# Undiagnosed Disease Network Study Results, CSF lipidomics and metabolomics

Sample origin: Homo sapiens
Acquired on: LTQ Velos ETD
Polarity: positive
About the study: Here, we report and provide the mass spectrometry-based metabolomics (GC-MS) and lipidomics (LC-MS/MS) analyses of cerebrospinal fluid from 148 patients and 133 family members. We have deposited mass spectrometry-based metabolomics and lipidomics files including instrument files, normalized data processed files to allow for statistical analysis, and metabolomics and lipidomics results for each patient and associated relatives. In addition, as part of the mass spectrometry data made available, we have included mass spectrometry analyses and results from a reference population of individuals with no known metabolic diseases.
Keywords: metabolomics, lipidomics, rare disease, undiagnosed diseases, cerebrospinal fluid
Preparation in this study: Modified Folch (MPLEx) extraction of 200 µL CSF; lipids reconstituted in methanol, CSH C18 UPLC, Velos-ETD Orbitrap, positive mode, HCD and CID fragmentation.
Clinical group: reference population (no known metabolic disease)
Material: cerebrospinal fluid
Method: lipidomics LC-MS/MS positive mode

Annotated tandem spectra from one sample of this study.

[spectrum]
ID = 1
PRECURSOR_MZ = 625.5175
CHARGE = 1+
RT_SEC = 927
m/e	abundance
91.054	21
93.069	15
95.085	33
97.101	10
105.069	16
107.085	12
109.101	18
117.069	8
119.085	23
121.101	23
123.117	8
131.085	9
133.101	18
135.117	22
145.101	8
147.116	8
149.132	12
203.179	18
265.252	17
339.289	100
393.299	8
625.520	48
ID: Ion C41H69O4+, likely [M+H-H2O]+ of C41H70O5; structure open. Class: Glycerolipids. Estimated probability 0.98.
Peak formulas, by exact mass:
  625.520 precursor
  393.299 C24H41O4+
  339.289 C21H39O3+
  265.252 C18H33O+
  203.179 C15H23+
  149.132 C11H17+
  147.116 C11H15+
  145.101 C11H13+
  135.117 C10H15+
  133.101 C10H13+
  131.085 C10H11+
  123.117 C9H15+
  121.101 C9H13+
  119.085 C9H11+
  117.069 C9H9+
  109.101 C8H13+
  107.085 C8H11+
  105.069 C8H9+
  97.101 C7H13+
  95.085 C7H11+
  93.069 C7H9+
  91.054 C7H7+

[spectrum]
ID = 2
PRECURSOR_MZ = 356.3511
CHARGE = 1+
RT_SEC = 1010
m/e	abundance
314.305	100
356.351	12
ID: Composition C22H46NO2+; not identified further. Estimated probability 1.00.
Peak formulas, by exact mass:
  356.351 precursor
  314.305 C19H40NO2+ (C3H6 lost)

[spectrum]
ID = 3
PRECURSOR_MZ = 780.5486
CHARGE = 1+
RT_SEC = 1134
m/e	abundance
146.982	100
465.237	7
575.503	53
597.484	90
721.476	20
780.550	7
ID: Composition C42H80NNaO8P+; not identified further. Estimated probability 0.98.
Peak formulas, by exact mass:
  780.550 precursor
  721.476 C39H71NaO8P+ (C3H9N lost)
  465.237 C23H39NaO6P+
  146.982 C2H5NaO4P+

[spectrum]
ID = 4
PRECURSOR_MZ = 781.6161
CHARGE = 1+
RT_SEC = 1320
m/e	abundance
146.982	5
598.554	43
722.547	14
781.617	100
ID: Ion C43H87N2NaO6P+, likely [M+Na]+ of C43H87N2O6P; structure open. Estimated probability 0.95.
Peak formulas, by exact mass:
  781.617 precursor
  722.547 C40H78NNaO6P+ (C3H9N lost)

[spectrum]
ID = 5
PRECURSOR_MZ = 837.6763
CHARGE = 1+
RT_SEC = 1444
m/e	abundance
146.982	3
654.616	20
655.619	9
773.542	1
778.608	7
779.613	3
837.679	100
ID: Ion C47H95N2NaO6P+, likely [M+Na]+ of C47H95N2O6P; structure open. Estimated probability 0.99.
Peak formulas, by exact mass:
  837.679 precursor
  778.608 C44H86NNaO6P+ (C3H9N lost)

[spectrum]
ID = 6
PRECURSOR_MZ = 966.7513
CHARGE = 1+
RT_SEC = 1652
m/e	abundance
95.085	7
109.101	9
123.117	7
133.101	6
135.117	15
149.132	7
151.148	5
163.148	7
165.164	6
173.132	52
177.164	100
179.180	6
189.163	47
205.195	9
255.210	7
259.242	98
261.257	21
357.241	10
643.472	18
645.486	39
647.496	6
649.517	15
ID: [M+NH4]+ of TG 60:13, C63H96O6 (rule-based lipid annotation).
Peak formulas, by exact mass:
  649.517 C43H69O4+
  645.486 C43H65O4+
  643.472 C43H63O4+
  357.241 C23H33O3+
  261.257 C19H33+
  259.242 C19H31+
  255.210 C19H27+
  205.195 C15H25+
  189.163 C14H21+
  179.180 C13H23+
  177.164 C13H21+
  173.132 C13H17+
  165.164 C12H21+
  163.148 C12H19+
  151.148 C11H19+
  149.132 C11H17+
  135.117 C10H15+
  133.101 C10H13+
  123.117 C9H15+
  109.101 C8H13+
  95.085 C7H11+

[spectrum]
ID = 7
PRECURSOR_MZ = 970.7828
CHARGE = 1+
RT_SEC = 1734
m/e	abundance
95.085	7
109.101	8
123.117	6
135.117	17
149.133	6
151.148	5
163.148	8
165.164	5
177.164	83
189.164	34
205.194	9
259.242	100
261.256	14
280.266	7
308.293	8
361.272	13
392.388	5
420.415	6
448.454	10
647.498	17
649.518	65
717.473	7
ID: [M+NH4]+ of TG 60:11, C63H100O6 (rule-based lipid annotation).
Peak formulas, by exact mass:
  649.518 C43H69O4+
  647.498 C43H67O4+
  448.454 C30H58NO+
  392.388 C26H50NO+
  361.272 C23H37O3+
  308.293 C20H38NO+
  280.266 C18H34NO+
  261.256 C19H33+
  259.242 C19H31+
  205.194 C15H25+
  189.164 C14H21+
  177.164 C13H21+
  165.164 C12H21+
  163.148 C12H19+
  151.148 C11H19+
  149.133 C11H17+
  135.117 C10H15+
  123.117 C9H15+
  109.101 C8H13+
  95.085 C7H11+
